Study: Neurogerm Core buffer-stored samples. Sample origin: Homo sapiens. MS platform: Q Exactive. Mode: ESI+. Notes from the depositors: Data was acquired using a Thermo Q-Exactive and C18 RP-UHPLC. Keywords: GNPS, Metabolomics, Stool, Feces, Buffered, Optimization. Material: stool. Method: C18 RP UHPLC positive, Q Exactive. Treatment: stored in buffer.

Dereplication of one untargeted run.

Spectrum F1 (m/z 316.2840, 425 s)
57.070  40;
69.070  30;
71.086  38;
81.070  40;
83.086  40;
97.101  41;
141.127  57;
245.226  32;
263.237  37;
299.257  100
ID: Level 3: related to the [M+NH4]+ ion of Neodihydroprotolichesterinic acid, CC1C(=O)OC(CCCCCCCCCC(C)(C)C)C1C(=O)O, with -CO (-27.9949 Da). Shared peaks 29, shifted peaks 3. That gives C18H34O3 ([M+NH4]+). Treat the relationship as a lead only.
Fragment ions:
  57.070 C4H9+
  69.070 C5H9+
  71.086 C5H11+
  81.070 C6H9+
  83.086 C6H11+
  97.101 C7H13+
  245.226 C18H29+
  263.237 C18H31O+
  299.257 C18H35O3+

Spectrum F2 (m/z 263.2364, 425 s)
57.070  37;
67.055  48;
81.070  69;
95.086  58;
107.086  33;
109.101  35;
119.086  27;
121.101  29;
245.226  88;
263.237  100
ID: Composition C18H31O+; not identified further. Confidence 1.00.
Fragment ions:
  57.070 C4H9+
  67.055 C5H7+
  81.070 C6H9+
  95.086 C7H11+
  107.086 C8H11+
  109.101 C8H13+
  119.086 C9H11+
  121.101 C9H13+
  245.226 C18H29+
  263.237 C18H31O+ precursor

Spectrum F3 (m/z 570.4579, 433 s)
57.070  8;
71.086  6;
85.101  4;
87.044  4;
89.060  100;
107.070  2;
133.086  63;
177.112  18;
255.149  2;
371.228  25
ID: Likely formula C29H60O9 ([M+NH4]+, ion C29H64NO9+). Confidence 0.96.
Fragment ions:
  57.070 C4H9+
  71.086 C5H11+
  87.044 C4H7O2+
  89.060 C4H9O2+
  133.086 C6H13O3+
  177.112 C8H17O4+
  371.228 C16H35O9+
Structure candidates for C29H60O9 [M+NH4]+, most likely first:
  CCCCCCCCCCCC(C)OCCOCCOCCOCCOCCOCCOCCOCCO 26%
  CCCCCCCCCCCCCOCCOCCOCCOCCOCCOCCOCCOCCO 14%
  CCCCCCCCCCC(CC)OCCOCCOCCOCCOCCOCCOCCOCCO (in silico) 4%
  CCCCCCC(CCCCCC)OCCOCCOCCOCCOCCOCCOCCOCCO (in silico) 3%
  something else 53%

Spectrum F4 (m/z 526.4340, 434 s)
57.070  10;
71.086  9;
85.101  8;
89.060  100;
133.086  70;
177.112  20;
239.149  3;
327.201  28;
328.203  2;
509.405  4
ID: Likely formula C27H56O8 ([M+NH4]+, ion C27H60NO8+). Confidence 0.98.
Fragment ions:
  57.070 C4H9+
  71.086 C5H11+
  85.101 C6H13+
  327.201 C14H31O8+
  509.405 C27H57O8+
Structure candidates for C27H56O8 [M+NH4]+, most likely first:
  CCCCCCCCCCCCCOCCOCCOCCOCCOCCOCCOCCO 19%
  CCCCCCCCCCCC(C)OCCOCCOCCOCCOCCOCCOCCO (in silico) 10%
  something else 71%

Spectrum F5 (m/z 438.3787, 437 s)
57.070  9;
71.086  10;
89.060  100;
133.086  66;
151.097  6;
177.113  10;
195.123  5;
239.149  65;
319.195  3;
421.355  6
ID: Likely formula C23H48O6 ([M+NH4]+, ion C23H52NO6+). Confidence 0.96.
Fragment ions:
  57.070 C4H9+
  71.086 C5H11+
  151.097 C6H15O4+
  195.123 C8H19O5+
  239.149 C10H23O6+
Structure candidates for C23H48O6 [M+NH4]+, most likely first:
  2-[2-[2-[2-(2-tridecoxyethoxy)ethoxy]ethoxy]ethoxy]ethanol, CCCCCCCCCCCCCOCCOCCOCCOCCOCCO 14%
  CCCCCCCCCCCC(C)OCCOCCOCCOCCOCCO (in silico) 9%
  CCCCCCCC(CCCCC)OCCOCCOCCOCCOCCO 3%
  something else 74%

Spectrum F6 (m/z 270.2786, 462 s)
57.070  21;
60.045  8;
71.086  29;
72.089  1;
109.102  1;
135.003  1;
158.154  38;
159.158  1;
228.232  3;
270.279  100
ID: Likely formula C17H35NO ([M+H]+, ion C17H36NO+). Confidence 0.96.
Fragment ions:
  57.070 C4H9+
  60.045 C2H6NO+
  71.086 C5H11+
  158.154 C9H20NO+
  228.232 C14H30NO+
  270.279 C17H36NO+ precursor
Structure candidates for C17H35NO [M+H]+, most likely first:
  N,N-bis(2-ethylhexyl)formamide, CCCCC(CC)CN(C=O)CC(CC)CCCC 28%
  N,N-dioctylformamide, CCCCCCCCN(C=O)CCCCCCCC 6%
  N-octylnonanamide, CCCCCCCCNC(=O)CCCCCCCC 4%
  something else 62%

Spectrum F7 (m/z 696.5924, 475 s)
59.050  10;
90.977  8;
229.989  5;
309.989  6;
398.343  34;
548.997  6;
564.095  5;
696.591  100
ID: Unassigned.

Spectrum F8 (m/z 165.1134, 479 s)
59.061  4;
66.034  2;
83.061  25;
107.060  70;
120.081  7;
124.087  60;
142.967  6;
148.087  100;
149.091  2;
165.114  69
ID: Composition C8H13N4+; not identified further. Confidence 1.00.
Fragment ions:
  83.061 C4H7N2+
  107.060 C6H7N2+
  124.087 C6H10N3+
  148.087 C8H10N3+
  165.114 C8H13N4+ precursor
